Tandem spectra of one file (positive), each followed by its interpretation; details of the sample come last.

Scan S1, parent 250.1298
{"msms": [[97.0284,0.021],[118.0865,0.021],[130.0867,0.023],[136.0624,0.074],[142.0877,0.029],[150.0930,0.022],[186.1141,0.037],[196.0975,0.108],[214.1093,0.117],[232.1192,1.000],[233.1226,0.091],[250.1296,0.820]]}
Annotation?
Likely formula C10H19NO6 ([M+H]+, ion C10H20NO6+). Elutes at 0.3 min.
Possible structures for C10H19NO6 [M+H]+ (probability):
O=C(O)CCCCNCC(=O)C(O)C(O)CO (in silico), p=13%
O=C(O)CCCCNCC1(O)OCC(O)C1O, p=5%
something else, p=82%
Peak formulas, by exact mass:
196.0975: C10H14NO3+
232.1192: C10H18NO5+
250.1296: C10H20NO6+ (precursor)

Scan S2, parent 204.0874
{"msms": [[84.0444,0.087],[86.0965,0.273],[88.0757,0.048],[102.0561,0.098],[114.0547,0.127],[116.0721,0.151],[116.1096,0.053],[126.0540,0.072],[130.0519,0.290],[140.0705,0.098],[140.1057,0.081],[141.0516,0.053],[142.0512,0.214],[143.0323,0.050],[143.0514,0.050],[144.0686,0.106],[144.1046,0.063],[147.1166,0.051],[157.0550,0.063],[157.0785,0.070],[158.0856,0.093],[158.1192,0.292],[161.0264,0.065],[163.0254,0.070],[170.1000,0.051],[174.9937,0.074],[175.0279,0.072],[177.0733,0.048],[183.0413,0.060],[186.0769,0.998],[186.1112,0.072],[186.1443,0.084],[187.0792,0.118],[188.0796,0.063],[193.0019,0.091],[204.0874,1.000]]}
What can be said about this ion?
The ion is C8H14NO5+. Elutes at 0.4 min.
Peak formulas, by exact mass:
84.0444: C4H6NO+
86.0965: C5H12N+
88.0757: C4H10NO+
102.0561: C4H8NO2+
114.0547: C5H8NO2+
140.0705: C7H10NO2+
186.0769: C8H12NO4+
204.0874: C8H14NO5+ (precursor)

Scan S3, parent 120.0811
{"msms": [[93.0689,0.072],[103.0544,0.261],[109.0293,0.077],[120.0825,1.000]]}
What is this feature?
The ion is C8H10N+. Elutes at 1.4 min.
Peak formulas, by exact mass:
103.0544: C8H7+

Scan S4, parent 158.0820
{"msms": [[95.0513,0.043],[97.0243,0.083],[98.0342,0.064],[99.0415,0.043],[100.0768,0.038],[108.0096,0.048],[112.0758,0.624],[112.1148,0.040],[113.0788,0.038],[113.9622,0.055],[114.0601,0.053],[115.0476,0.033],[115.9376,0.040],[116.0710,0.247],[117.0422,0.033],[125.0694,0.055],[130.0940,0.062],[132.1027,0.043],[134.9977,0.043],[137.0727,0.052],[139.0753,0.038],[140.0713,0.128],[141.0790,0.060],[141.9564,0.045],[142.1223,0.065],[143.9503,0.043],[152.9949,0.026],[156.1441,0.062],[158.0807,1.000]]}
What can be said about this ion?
The ion is C7H12NO3+. Elutes at 1.5 min.
Possible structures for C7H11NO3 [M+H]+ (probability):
N-acetylproline, CC(=O)N1CCCC1C(=O)O, p=10%
Furanomycin, CC1C=CC(C(N)C(=O)O)O1, p=5%
something else, p=85%
Peak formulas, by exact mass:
100.0768: C5H10NO+
112.0758: C6H10NO+
116.0710: C5H10NO2+
140.0713: C7H10NO2+
158.0807: C7H12NO3+ (precursor)

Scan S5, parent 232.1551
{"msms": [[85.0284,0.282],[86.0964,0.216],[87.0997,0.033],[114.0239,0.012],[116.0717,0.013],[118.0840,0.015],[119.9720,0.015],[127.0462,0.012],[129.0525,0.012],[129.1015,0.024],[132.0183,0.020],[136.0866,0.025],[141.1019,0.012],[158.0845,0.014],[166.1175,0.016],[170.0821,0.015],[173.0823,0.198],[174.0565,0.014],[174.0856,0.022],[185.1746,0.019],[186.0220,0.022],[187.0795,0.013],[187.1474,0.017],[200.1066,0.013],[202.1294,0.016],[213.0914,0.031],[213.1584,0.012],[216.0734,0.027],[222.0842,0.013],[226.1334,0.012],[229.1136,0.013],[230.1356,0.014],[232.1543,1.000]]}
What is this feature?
The ion is C11H22NO4+. Elutes at 1.7 min.
Peak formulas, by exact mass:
85.0284: C4H5O2+
86.0964: C5H12N+
116.0717: C5H10NO2+
170.0821: C8H12NO3+
173.0823: C8H13O4+
232.1543: C11H22NO4+ (precursor)

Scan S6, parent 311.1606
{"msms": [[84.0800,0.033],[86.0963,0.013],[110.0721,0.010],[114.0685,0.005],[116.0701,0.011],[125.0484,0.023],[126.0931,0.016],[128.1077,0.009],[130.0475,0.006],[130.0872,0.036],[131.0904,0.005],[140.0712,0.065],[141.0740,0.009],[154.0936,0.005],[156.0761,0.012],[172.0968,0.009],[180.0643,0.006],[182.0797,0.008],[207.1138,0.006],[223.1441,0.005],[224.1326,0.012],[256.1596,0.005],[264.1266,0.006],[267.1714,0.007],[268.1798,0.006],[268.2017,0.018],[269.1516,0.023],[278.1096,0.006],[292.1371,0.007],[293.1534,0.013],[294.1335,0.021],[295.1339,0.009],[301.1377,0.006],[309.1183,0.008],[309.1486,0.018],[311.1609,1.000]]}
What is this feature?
Likely formula C15H22N2O5 ([M+H]+, ion C15H23N2O5+). Elutes at 1.9 min.
Possible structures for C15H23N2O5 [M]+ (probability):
COc1cc(CO)c[n+](CCCCC(NC(C)=O)C(=O)O)c1, p=18%
something else, p=82%
Peak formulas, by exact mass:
84.0800: C5H10N+
86.0963: C5H12N+
116.0701: C5H10NO2+
125.0484: C6H7NO2+•
128.1077: C7H14NO+
130.0872: C6H12NO2+
140.0712: C7H10NO2+
172.0968: C8H14NO3+
207.1138: C11H15N2O2+
223.1441: C12H19N2O2+
267.1714: C14H23N2O3+
269.1516: C13H21N2O4+
294.1335: C15H20NO5+
311.1609: C15H23N2O5+ (precursor)

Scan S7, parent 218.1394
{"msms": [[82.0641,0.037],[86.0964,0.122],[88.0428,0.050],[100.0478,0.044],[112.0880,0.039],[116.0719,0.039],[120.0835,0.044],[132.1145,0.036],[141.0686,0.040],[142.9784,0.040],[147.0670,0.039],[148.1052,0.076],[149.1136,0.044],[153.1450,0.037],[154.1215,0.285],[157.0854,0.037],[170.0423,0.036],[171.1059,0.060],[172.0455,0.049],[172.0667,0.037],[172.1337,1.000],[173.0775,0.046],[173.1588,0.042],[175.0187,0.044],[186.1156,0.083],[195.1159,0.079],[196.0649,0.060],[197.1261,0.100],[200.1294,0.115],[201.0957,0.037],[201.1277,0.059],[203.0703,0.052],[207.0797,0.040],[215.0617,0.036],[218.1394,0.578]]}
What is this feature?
The ion is C10H20NO4+. Class: Carboxylic acids and derivatives. Elutes at 1.9 min.
Peak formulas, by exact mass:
86.0964: C5H12N+
172.1337: C9H18NO2+
200.1294: C10H18NO3+
218.1394: C10H20NO4+ (precursor)

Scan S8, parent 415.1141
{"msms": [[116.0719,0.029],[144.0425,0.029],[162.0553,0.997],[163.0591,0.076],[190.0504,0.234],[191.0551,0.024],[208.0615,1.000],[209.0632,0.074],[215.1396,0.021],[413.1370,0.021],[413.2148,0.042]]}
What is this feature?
The ion is C20H19N2O8+. Elutes at 2.1 min.
Peak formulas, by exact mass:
162.0553: C9H8NO2+
190.0504: C10H8NO3+
208.0615: C10H10NO4+

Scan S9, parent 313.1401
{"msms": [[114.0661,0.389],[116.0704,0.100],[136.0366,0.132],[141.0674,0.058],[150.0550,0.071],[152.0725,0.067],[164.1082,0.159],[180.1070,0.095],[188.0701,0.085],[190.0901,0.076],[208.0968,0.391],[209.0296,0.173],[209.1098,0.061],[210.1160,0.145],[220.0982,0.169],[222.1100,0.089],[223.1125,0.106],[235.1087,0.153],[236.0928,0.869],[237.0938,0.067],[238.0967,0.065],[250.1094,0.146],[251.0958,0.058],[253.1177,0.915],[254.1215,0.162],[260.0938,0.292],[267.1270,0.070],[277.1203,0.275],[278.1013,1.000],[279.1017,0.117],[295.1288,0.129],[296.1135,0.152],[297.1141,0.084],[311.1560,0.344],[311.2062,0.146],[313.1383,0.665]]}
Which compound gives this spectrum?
Tentative composition C14H21N2O6+. Elutes at 2.3 min.
Peak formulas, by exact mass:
150.0550: C8H8NO2+
164.1082: C10H14NO+
188.0701: C11H10NO2+
208.0968: C11H14NO3+
220.0982: C12H14NO3+
235.1087: C12H15N2O3+
236.0928: C12H14NO4+
250.1094: C13H16NO4+
253.1177: C12H17N2O4+
260.0938: C14H14NO4+
277.1203: C14H17N2O4+
278.1013: C14H16NO5+
295.1288: C14H19N2O5+
296.1135: C14H18NO6+
313.1383: C14H21N2O6+ (precursor)

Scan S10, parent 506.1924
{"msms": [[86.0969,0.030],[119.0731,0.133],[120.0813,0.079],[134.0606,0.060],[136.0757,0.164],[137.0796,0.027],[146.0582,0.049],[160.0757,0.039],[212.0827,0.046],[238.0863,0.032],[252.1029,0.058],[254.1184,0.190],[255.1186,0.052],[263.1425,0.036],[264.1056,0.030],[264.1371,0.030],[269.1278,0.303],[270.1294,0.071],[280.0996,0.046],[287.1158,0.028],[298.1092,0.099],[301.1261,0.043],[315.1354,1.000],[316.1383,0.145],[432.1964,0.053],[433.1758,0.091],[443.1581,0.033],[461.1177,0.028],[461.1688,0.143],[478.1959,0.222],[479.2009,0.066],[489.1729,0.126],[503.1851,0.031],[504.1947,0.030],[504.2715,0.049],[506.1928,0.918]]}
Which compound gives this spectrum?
Likely formula C27H27N3O7 ([M+H]+, ion C27H28N3O7+). Class: Carboxylic acids and derivatives. Elutes at 2.3 min.
Possible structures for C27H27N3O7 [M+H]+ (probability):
NC1Cc2ccc(O)c(c2)Oc2ccc(cc2)CC(C(=O)O)NC(=O)C(Cc2ccc(O)cc2)NC1=O (in silico), p=14%
NC1Cc2ccc(cc2)Oc2cc(ccc2O)CC(C(=O)O)N=C(O)C(Cc2ccc(O)cc2)N=C1O (in silico), p=3%
something else, p=83%
Peak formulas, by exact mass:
119.0731: C8H9N+•
120.0813: C8H10N+
134.0606: C8H8NO+
136.0757: C8H10NO+
212.0827: C12H10N3O+
252.1029: C16H14NO2+
254.1184: C16H16NO2+
269.1278: C16H17N2O2+
298.1092: C17H16NO4+
315.1354: C17H19N2O4+
433.1758: C25H25N2O5+
478.1959: C26H28N3O6+
506.1928: C27H28N3O7+ (precursor)

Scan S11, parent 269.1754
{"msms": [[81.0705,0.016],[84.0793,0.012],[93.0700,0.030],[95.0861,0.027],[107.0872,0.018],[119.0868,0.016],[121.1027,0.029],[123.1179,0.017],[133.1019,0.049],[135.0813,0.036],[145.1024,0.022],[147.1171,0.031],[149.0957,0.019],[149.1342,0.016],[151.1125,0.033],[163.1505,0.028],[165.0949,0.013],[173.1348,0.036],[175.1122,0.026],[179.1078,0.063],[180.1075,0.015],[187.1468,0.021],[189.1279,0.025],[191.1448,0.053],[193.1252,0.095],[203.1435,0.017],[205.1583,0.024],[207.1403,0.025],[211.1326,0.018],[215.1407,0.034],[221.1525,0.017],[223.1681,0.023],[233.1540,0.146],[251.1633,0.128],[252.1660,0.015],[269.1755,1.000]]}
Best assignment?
The ion is C15H25O4+. Elutes at 2.4 min.
Peak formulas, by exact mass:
81.0705: C6H9+
93.0700: C7H9+
95.0861: C7H11+
119.0868: C9H11+
123.1179: C9H15+
133.1019: C10H13+
135.0813: C9H11O+
145.1024: C11H13+
147.1171: C11H15+
149.0957: C10H13O+
151.1125: C10H15O+
175.1122: C12H15O+
179.1078: C11H15O2+
189.1279: C13H17O+
203.1435: C14H19O+
205.1583: C14H21O+
211.1326: C12H19O3+
233.1540: C15H21O2+
251.1633: C15H23O3+
269.1755: C15H25O4+ (precursor)

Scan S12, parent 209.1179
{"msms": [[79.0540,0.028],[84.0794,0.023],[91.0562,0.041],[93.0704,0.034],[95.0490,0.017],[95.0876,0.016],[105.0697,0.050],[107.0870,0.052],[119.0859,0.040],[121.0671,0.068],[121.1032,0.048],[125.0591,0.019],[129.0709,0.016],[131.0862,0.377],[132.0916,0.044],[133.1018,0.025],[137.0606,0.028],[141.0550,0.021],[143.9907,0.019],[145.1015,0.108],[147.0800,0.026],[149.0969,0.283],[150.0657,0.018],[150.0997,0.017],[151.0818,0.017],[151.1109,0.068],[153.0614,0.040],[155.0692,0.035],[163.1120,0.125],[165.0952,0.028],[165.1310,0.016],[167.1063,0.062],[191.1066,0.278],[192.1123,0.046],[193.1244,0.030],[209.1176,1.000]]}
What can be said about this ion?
The ion is C12H17O3+. Elutes at 2.5 min.
Peak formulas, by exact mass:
79.0540: C6H7+
93.0704: C7H9+
95.0490: C6H7O+
105.0697: C8H9+
119.0859: C9H11+
125.0591: C7H9O2+
129.0709: C10H9+
131.0862: C10H11+
133.1018: C10H13+
137.0606: C8H9O2+
141.0550: C7H9O3+
145.1015: C11H13+
147.0800: C10H11O+
149.0969: C10H13O+
163.1120: C11H15O+
167.1063: C10H15O2+
191.1066: C12H15O2+
209.1176: C12H17O3+ (precursor)

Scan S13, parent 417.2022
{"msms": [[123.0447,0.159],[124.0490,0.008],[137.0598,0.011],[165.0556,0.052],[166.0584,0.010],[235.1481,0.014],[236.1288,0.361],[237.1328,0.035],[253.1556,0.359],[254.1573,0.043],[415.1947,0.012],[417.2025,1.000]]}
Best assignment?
Likely formula C22H28N2O6 ([M+H]+, ion C22H29N2O6+). Elutes at 2.6 min.
Possible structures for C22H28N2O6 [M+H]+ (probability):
O=C(CCc1ccc(O)c(O)c1)NCCCCNC(=O)CCc1ccc(O)c(O)c1 (in silico), p=21%
O=C(CCc1ccc(O)cc1O)NCCCCNC(=O)CCc1ccc(O)cc1O, p=4%
something else, p=75%
Peak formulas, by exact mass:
123.0447: C7H7O2+
165.0556: C9H9O3+
236.1288: C13H18NO3+
253.1556: C13H21N2O3+
417.2025: C22H29N2O6+ (precursor)

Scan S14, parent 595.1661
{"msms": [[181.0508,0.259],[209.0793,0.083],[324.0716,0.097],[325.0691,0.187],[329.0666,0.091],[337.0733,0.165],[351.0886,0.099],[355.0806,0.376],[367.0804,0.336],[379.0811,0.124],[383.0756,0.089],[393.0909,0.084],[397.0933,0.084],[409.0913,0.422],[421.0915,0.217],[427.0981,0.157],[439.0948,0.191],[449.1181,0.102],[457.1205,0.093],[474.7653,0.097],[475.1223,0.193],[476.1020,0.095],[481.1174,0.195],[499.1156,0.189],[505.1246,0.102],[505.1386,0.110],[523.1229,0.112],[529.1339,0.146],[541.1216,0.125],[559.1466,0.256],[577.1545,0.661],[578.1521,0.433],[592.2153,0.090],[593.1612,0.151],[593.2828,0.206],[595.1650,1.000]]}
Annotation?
The ion is C27H31O15+. Class: Flavonoids. Elutes at 2.7 min.
Peak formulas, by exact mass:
181.0508: C9H9O4+
329.0666: C17H13O7+
337.0733: C19H13O6+
351.0886: C20H15O6+
355.0806: C19H15O7+
367.0804: C20H15O7+
383.0756: C20H15O8+
397.0933: C21H17O8+
457.1205: C16H25O15+
475.1223: C23H23O11+
481.1174: C18H25O15+
523.1229: C27H23O11+
529.1339: C26H25O12+
541.1216: C23H25O15+
559.1466: C27H27O13+
577.1545: C27H29O14+
595.1650: C27H31O15+ (precursor)

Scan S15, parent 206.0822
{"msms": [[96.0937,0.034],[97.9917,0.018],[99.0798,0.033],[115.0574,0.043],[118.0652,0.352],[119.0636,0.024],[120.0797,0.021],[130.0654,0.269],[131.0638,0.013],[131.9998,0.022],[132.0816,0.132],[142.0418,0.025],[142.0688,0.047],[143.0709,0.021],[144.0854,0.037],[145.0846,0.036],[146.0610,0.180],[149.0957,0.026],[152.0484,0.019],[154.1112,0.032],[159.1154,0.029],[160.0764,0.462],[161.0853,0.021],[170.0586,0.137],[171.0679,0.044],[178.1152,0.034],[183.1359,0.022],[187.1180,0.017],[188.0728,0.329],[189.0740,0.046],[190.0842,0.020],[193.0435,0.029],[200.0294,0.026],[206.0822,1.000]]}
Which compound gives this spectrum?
Putatively Indolelactic acid (C11H11NO3, [M+H]+): O=C(O)C(O)Cc1c[nH]c2ccccc12. Class: Organoheterocyclic compounds > Indoles and derivatives. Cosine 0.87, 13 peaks. Elutes at 2.8 min.
Peak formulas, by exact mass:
118.0652: C8H8N+ (piece *c1c[nH]c2ccccc12)
130.0654: C9H8N+ indolylmethyl (quinolinium)
132.0816: C9H10N+ (piece *Cc1c[nH]c2ccccc12)
146.0610: C9H8NO+
160.0764: C10H10NO+
206.0822: C11H12NO3+ (precursor)

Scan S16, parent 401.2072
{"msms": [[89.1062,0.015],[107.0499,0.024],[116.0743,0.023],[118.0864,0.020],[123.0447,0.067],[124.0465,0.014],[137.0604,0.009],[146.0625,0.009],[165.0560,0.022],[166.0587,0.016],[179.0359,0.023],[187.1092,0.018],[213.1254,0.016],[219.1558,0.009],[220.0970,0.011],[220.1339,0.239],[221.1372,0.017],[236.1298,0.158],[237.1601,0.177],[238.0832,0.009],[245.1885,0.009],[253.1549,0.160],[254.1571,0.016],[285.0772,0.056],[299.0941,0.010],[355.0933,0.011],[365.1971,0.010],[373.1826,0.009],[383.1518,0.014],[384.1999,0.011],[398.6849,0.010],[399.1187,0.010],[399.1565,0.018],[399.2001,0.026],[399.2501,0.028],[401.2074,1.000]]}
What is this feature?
Likely formula C22H28N2O5 ([M+H]+, ion C22H29N2O5+). Class: Phenols. Elutes at 2.9 min.
Possible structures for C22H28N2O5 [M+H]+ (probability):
O=C(CCc1ccc(O)cc1)NCCCCNC(=O)CCc1ccc(O)c(O)c1 (in silico), p=22%
something else, p=78%
Peak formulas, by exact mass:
107.0499: C7H7O+
118.0864: C5H12NO2+
123.0447: C7H7O2+
165.0560: C9H9O3+
187.1092: C8H15N2O3+
220.0970: C12H14NO3+
220.1339: C13H18NO2+
236.1298: C13H18NO3+
237.1601: C13H21N2O2+
253.1549: C13H21N2O3+
285.0772: C16H13O5+
401.2074: C22H29N2O5+ (precursor)

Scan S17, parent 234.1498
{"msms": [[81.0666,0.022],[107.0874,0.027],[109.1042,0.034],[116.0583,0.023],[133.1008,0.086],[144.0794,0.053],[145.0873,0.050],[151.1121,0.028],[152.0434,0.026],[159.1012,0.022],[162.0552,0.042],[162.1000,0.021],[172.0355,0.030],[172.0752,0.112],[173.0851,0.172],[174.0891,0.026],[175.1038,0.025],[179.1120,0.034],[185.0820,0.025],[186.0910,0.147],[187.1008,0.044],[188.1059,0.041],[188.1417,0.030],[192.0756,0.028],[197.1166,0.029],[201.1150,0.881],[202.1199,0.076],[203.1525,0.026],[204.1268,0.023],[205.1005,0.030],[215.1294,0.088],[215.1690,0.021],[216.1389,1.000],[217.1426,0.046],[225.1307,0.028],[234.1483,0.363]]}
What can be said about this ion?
The ion is C14H20NO2+. Elutes at 3.1 min.
Peak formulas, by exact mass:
133.1008: C10H13+
162.0552: C9H8NO2+
172.0752: C11H10NO+
186.0910: C12H12NO+
201.1150: C13H15NO+•
216.1389: C14H18NO+
234.1483: C14H20NO2+ (precursor)

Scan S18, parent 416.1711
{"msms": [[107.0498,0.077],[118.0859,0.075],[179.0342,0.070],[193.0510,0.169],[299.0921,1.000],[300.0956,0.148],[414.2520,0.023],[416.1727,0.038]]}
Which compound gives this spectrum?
The ion is C22H26NO7+. Elutes at 3.1 min.
Peak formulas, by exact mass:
107.0498: C7H7O+
118.0859: C5H12NO2+
179.0342: C9H7O4+
193.0510: C10H9O4+
299.0921: C17H15O5+
416.1727: C22H26NO7+ (precursor)

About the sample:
Sample origin: Mus musculus
Acquired on: maXis
Preparation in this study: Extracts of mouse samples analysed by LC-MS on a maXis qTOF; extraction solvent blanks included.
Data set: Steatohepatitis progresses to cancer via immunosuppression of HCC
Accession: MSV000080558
